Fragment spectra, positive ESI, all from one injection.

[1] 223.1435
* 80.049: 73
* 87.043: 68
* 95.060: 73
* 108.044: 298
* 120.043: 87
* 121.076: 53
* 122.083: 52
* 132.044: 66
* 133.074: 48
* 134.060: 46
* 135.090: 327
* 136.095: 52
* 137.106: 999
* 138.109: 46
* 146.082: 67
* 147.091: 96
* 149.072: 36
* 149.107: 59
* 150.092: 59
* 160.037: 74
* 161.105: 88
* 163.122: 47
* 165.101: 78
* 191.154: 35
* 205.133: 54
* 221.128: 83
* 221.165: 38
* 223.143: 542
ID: Main product ions: 147.091 C9H11N2+, 137.106 C8H13N2+, 135.090 C8H11N2+, 108.044 C6H6NO+. Ion formula C12H19N2O2+; adduct and structure open. Estimated probability 1.00. RT 38 s.

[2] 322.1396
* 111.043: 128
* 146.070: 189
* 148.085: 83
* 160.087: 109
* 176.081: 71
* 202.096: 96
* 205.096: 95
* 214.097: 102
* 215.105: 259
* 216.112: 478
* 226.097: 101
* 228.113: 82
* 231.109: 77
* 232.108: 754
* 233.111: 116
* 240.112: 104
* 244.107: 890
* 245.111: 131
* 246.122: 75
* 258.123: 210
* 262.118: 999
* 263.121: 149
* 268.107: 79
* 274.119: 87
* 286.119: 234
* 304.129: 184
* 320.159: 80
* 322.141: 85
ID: Assigned ions: 262.118 C13H16N3O3+, 244.107 C13H14N3O2+. C15H20N3O5+; most likely C15H19N3O5 as [M+H]+. No structure assigned. Estimated probability 0.98. RT 38 s.

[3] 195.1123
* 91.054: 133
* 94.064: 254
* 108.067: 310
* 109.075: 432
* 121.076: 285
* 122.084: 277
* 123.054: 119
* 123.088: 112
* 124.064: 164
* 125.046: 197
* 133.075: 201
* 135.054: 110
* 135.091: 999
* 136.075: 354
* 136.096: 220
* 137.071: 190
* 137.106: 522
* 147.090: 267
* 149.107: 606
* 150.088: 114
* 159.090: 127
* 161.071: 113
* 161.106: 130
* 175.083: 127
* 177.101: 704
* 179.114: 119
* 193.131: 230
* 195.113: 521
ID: Peaks explained: 177.101 C10H13N2O+, 135.091 C8H11N2+. C10H15N2O2+; most likely C10H14N2O2 as [M+H]+. No structure assigned. Estimated probability 0.94. RT 39 s.

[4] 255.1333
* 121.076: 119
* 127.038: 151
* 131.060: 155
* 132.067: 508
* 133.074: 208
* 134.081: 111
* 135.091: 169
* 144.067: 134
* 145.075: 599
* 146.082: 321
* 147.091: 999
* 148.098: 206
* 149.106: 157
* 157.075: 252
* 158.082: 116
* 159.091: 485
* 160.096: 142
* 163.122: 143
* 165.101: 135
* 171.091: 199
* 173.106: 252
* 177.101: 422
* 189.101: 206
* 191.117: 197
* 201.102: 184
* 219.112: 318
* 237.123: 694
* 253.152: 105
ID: Fragment formulas: 237.123 C12H17N2O3+, 147.091 C9H11N2+. C12H19N2O4+; most likely C12H18N2O4 as [M+H]+. No structure assigned. Estimated probability 0.97. RT 44 s.

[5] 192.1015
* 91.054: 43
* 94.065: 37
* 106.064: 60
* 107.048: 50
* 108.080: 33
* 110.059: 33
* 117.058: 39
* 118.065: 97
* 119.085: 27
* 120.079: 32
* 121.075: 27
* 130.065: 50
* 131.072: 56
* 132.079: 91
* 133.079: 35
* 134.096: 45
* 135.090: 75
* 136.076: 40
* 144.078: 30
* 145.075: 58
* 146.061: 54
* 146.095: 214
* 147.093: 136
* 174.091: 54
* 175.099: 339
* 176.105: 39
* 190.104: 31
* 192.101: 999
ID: Main product ions: 146.095 C10H12N+, 118.065 C8H8N+. Ion formula C11H14NO2+; adduct and structure open. Estimated probability 0.98. RT 44 s.

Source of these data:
Species: Solanum tuberosum
Acquired on: maXis
Preparation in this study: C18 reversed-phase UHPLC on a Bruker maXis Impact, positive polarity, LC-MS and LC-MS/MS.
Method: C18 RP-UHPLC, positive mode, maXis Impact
Data set: Food potato 2018
